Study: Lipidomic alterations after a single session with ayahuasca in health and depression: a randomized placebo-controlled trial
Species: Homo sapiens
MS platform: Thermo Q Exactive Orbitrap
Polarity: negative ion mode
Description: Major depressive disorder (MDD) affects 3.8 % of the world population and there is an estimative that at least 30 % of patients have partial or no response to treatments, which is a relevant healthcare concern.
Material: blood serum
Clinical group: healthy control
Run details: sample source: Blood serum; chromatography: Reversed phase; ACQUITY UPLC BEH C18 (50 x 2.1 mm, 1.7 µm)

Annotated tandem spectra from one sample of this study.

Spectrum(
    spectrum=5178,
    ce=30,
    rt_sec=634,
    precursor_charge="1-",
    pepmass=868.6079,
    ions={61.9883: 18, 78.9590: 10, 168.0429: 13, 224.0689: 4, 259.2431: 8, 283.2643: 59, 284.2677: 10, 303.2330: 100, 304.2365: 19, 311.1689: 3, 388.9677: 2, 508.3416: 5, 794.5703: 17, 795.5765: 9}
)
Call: Lipid: PC 18:0_20:4 (C46H84NO8P, [M+CH3COO]-).
Fragment ions: m/z 78.9590 O3P-; m/z 168.0429 C4H11NO4P-; m/z 224.0689 C7H15NO5P-; m/z 259.2431 C19H31-; m/z 283.2643 C18H35O2-; m/z 303.2330 C20H31O2-; m/z 508.3416 C25H51NO7P-; m/z 794.5703 C45H81NO8P- loss of C3H6O2

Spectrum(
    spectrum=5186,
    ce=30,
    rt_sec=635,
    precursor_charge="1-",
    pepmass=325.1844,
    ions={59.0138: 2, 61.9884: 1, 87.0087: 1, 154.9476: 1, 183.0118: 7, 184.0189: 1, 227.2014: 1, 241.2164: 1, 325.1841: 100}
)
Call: The ion is C18H29O3S-.
Fragment ions: m/z 59.0138 C2H3O2-; m/z 87.0087 C3H3O3-; m/z 183.0118 C8H7O3S-; m/z 227.2014 C14H27O2- loss of C4H2OS; m/z 325.1841 C18H29O3S- precursor

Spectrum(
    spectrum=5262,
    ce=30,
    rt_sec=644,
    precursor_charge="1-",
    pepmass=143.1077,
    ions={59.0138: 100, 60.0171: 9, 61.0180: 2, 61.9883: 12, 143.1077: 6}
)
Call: The ion is C8H15O2-.
Fragment ions: m/z 59.0138 C2H3O2- loss of C6H12; m/z 143.1077 C8H15O2- precursor

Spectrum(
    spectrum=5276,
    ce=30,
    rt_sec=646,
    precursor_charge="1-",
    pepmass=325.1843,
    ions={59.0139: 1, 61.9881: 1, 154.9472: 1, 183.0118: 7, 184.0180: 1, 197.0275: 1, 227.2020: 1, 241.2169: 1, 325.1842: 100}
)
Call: The ion is C18H29O3S-.
Fragment ions: m/z 59.0139 C2H3O2-; m/z 183.0118 C8H7O3S-; m/z 197.0275 C9H9O3S-; m/z 227.2020 C14H27O2- loss of C4H2OS; m/z 325.1842 C18H29O3S- precursor

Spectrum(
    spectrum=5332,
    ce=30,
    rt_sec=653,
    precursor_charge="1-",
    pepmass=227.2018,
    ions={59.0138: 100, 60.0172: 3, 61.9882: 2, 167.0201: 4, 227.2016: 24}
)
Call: C14H27O2-; most likely C14H28O2 as [M-H]-. No structure assigned.
Structure candidates for C14H28O2 [M-H]-, most likely first: Dodecyl acetate, CCCCCCCCCCCCOC(C)=O, p=0.45; none of these, p=0.55
Fragment ions: m/z 59.0138 C2H3O2-; m/z 227.2016 C14H27O2- precursor

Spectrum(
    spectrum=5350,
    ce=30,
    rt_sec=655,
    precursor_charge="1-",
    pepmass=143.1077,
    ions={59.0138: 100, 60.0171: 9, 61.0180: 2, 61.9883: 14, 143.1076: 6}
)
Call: The ion is C8H15O2-.
Fragment ions: m/z 59.0138 C2H3O2- loss of C6H12; m/z 143.1076 C8H15O2- precursor

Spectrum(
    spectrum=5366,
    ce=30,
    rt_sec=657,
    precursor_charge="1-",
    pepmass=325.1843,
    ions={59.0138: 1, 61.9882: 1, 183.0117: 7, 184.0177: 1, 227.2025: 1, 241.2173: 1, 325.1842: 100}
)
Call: C18H29O3S-; most likely C18H30O3S as [M-H]-. No structure assigned.
Structure candidates for C18H30O3S [M-H]-, most likely first: 4-dodecan-3-ylbenzenesulfonic acid, CCCCCCCCCC(CC)c1ccc(S(=O)(=O)O)cc1, p=0.17; 4-dodecan-2-ylbenzenesulfonic acid, CCCCCCCCCCC(C)c1ccc(S(=O)(=O)O)cc1, p=0.11; Dodecylbenzenesulfonic acid, CCCCCCCCCCCCc1ccc(S(=O)(=O)O)cc1, p=0.11; 4-dodecan-4-ylbenzenesulfonic acid, CCCCCCCCC(CCC)c1ccc(S(=O)(=O)O)cc1, p=0.04; 4-dodecan-5-ylbenzenesulfonic acid, CCCCCCCC(CCCC)c1ccc(S(=O)(=O)O)cc1, p=0.03; none of these, p=0.54
Fragment ions: m/z 59.0138 C2H3O2-; m/z 183.0117 C8H7O3S-; m/z 227.2025 C14H27O2- loss of C4H2OS; m/z 325.1842 C18H29O3S- precursor

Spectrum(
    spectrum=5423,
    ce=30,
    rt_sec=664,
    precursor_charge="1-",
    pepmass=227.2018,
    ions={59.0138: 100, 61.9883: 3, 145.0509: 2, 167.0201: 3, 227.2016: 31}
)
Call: C14H27O2-; most likely C14H28O2 as [M-H]-. No structure assigned.
Structure candidates for C14H28O2 [M-H]-, most likely first: Dodecyl acetate, CCCCCCCCCCCCOC(C)=O, p=0.45; none of these, p=0.55
Fragment ions: m/z 59.0138 C2H3O2-; m/z 227.2016 C14H27O2- precursor

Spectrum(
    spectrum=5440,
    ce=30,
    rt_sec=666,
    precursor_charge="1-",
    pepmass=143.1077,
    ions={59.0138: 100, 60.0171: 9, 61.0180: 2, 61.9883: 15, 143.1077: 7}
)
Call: The ion is C8H15O2-.
Fragment ions: m/z 59.0138 C2H3O2- loss of C6H12; m/z 143.1077 C8H15O2- precursor

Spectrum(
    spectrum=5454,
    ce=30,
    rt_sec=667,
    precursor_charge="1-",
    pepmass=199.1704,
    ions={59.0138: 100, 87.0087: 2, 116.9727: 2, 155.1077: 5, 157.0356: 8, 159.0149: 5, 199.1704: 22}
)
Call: C12H23O2-; most likely C12H24O2 as [M-H]-. No structure assigned.
Structure candidates for C12H24O2 [M-H]-, most likely first: Decyl acetate, CCCCCCCCCCOC(C)=O, p=0.30; Methyl undecanoate, CCCCCCCCCCC(=O)OC, p=0.05; Ethyl decanoate, CCCCCCCCCC(=O)OCC, p=0.04; Octyl isobutyrate, CCCCCCCCOC(=O)C(C)C, p=0.03; none of these, p=0.58
Fragment ions: m/z 59.0138 C2H3O2-; m/z 155.1077 C9H15O2- loss of C3H8; m/z 199.1704 C12H23O2- precursor

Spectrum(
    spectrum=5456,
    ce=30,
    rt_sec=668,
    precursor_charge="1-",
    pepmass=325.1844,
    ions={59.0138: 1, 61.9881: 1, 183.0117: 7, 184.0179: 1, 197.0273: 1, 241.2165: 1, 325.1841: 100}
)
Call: The ion is C18H29O3S-. Class: Benzene and substituted derivatives.
Fragment ions: m/z 59.0138 C2H3O2-; m/z 183.0117 C8H7O3S-; m/z 197.0273 C9H9O3S-; m/z 325.1841 C18H29O3S- precursor

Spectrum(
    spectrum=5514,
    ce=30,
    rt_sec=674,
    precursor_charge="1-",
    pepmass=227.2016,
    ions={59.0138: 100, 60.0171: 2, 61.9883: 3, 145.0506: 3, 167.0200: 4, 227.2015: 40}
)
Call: C14H27O2-; most likely C14H28O2 as [M-H]-. No structure assigned.
Structure candidates for C14H28O2 [M-H]-, most likely first: Dodecyl acetate, CCCCCCCCCCCCOC(C)=O, p=0.45; none of these, p=0.55
Fragment ions: m/z 59.0138 C2H3O2-; m/z 227.2015 C14H27O2- precursor

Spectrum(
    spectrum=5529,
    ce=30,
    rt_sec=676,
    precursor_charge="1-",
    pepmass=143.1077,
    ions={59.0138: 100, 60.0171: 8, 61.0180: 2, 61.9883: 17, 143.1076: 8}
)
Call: The ion is C8H15O2-.
Fragment ions: m/z 59.0138 C2H3O2- loss of C6H12; m/z 143.1076 C8H15O2- precursor

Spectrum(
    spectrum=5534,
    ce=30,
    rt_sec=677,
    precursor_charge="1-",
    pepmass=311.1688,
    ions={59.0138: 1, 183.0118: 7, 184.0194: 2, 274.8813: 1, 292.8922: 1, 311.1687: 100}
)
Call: The ion is C17H27O3S-.
Fragment ions: m/z 59.0138 C2H3O2-; m/z 183.0118 C8H7O3S-; m/z 184.0194 C8H8O3S-•; m/z 311.1687 C17H27O3S- precursor

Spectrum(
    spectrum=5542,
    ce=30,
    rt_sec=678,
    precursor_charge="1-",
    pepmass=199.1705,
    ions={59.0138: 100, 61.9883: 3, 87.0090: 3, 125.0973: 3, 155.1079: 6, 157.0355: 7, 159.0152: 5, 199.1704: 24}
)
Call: C12H23O2-; most likely C12H24O2 as [M-H]-. No structure assigned.
Structure candidates for C12H24O2 [M-H]-, most likely first: Decyl acetate, CCCCCCCCCCOC(C)=O, p=0.30; Methyl undecanoate, CCCCCCCCCCC(=O)OC, p=0.05; Ethyl decanoate, CCCCCCCCCC(=O)OCC, p=0.04; Octyl isobutyrate, CCCCCCCCOC(=O)C(C)C, p=0.03; none of these, p=0.58
Fragment ions: m/z 59.0138 C2H3O2-; m/z 155.1079 C9H15O2- loss of C3H8; m/z 199.1704 C12H23O2- precursor

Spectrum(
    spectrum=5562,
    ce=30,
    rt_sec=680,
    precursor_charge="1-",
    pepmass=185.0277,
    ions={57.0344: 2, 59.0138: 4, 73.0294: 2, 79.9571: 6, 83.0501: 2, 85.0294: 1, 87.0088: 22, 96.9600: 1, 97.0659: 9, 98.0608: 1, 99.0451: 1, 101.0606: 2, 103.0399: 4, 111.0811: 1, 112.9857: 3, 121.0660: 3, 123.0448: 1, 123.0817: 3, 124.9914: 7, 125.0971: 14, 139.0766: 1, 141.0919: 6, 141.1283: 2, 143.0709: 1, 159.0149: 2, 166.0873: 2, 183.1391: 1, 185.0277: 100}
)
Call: C8H9O3S-; most likely C8H10O3S as [M-H]-. No structure assigned.
Structure candidates for C8H10O3S [M-H]-, most likely first: 4-ethylphenylsulfonic acid, CCc1ccc(S(=O)(=O)O)cc1, p=0.10; 2,4-Dimethylbenzenesulfonic acid, Cc1ccc(S(=O)(=O)O)c(C)c1, p=0.04; none of these, p=0.86
Fragment ions: m/z 57.0344 C3H5O-; m/z 59.0138 C2H3O2-; m/z 73.0294 C3H5O2-; m/z 83.0501 C5H7O-; m/z 85.0294 C4H5O2- loss of C4H4OS; m/z 87.0088 C3H3O3- loss of C5H6S; m/z 97.0659 C6H9O- loss of C2O2S; m/z 99.0451 C5H7O2- loss of C3H2OS; m/z 103.0399 C4H7O3- loss of C4H2S; m/z 121.0660 C8H9O- loss of O2S; m/z 123.0448 C7H7O2- loss of CH2OS; m/z 185.0277 C8H9O3S- precursor

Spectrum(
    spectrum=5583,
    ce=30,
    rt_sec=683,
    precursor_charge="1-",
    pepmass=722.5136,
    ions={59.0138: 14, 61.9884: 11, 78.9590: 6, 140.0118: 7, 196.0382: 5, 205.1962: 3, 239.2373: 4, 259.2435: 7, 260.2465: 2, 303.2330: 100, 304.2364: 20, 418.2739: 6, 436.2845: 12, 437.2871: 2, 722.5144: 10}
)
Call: The ion is C41H73NO7P-.
Fragment ions: m/z 59.0138 C2H3O2-; m/z 78.9590 O3P-; m/z 140.0118 C2H7NO4P-; m/z 196.0382 C5H11NO5P-; m/z 239.2373 C16H31O-; m/z 259.2435 C19H31-; m/z 303.2330 C20H31O2-; m/z 418.2739 C21H41NO5P-; m/z 436.2845 C21H43NO6P-; m/z 722.5144 C41H73NO7P- precursor

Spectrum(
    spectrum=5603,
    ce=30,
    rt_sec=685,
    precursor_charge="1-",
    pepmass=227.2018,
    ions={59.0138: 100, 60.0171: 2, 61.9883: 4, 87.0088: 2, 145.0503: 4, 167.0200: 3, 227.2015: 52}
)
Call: C14H27O2-; most likely C14H28O2 as [M-H]-. No structure assigned.
Structure candidates for C14H28O2 [M-H]-, most likely first: Dodecyl acetate, CCCCCCCCCCCCOC(C)=O, p=0.45; none of these, p=0.55
Fragment ions: m/z 59.0138 C2H3O2-; m/z 227.2015 C14H27O2- precursor

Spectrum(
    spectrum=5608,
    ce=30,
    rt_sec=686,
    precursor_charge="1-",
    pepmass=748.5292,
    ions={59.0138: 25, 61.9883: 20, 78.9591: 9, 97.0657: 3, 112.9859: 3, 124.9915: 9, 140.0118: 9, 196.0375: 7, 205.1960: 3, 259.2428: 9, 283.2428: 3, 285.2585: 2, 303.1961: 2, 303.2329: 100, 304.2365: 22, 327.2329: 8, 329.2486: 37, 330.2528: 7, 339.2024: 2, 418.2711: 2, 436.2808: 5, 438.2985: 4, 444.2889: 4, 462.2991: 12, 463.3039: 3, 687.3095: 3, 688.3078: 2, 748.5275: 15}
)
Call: The ion is C43H75NO7P-. Class: Glycerophospholipids.
Fragment ions: m/z 59.0138 C2H3O2-; m/z 78.9591 O3P-; m/z 140.0118 C2H7NO4P-; m/z 196.0375 C5H11NO5P-; m/z 259.2428 C19H31-; m/z 303.2329 C20H31O2-; m/z 327.2329 C22H31O2-; m/z 329.2486 C22H33O2-; m/z 438.2985 C21H45NO6P-; m/z 462.2991 C23H45NO6P-; m/z 748.5275 C43H75NO7P- precursor

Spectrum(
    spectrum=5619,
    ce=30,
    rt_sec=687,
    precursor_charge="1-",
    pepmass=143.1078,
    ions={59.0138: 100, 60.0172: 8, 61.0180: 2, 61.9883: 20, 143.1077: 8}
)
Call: The ion is C8H15O2-.
Fragment ions: m/z 59.0138 C2H3O2- loss of C6H12; m/z 143.1077 C8H15O2- precursor

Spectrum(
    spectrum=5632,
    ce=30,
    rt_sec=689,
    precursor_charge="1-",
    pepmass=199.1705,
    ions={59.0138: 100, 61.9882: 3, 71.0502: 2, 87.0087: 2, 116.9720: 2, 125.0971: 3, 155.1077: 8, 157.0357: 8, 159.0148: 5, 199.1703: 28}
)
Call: C12H23O2-; most likely C12H24O2 as [M-H]-. No structure assigned.
Structure candidates for C12H24O2 [M-H]-, most likely first: Decyl acetate, CCCCCCCCCCOC(C)=O, p=0.30; Methyl undecanoate, CCCCCCCCCCC(=O)OC, p=0.05; Ethyl decanoate, CCCCCCCCCC(=O)OCC, p=0.04; Octyl isobutyrate, CCCCCCCCOC(=O)C(C)C, p=0.03; none of these, p=0.58
Fragment ions: m/z 59.0138 C2H3O2-; m/z 155.1077 C9H15O2- loss of C3H8; m/z 199.1703 C12H23O2- precursor

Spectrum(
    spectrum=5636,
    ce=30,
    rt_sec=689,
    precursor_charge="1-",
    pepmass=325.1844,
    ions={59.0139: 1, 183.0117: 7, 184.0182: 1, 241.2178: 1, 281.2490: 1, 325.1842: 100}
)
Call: C18H29O3S-; most likely C18H30O3S as [M-H]-. No structure assigned.
Structure candidates for C18H30O3S [M-H]-, most likely first: 4-dodecan-3-ylbenzenesulfonic acid, CCCCCCCCCC(CC)c1ccc(S(=O)(=O)O)cc1, p=0.17; 4-dodecan-2-ylbenzenesulfonic acid, CCCCCCCCCCC(C)c1ccc(S(=O)(=O)O)cc1, p=0.11; Dodecylbenzenesulfonic acid, CCCCCCCCCCCCc1ccc(S(=O)(=O)O)cc1, p=0.11; 4-dodecan-4-ylbenzenesulfonic acid, CCCCCCCCC(CCC)c1ccc(S(=O)(=O)O)cc1, p=0.04; 4-dodecan-5-ylbenzenesulfonic acid, CCCCCCCC(CCCC)c1ccc(S(=O)(=O)O)cc1, p=0.03; none of these, p=0.54
Fragment ions: m/z 59.0139 C2H3O2-; m/z 183.0117 C8H7O3S-; m/z 325.1842 C18H29O3S- precursor
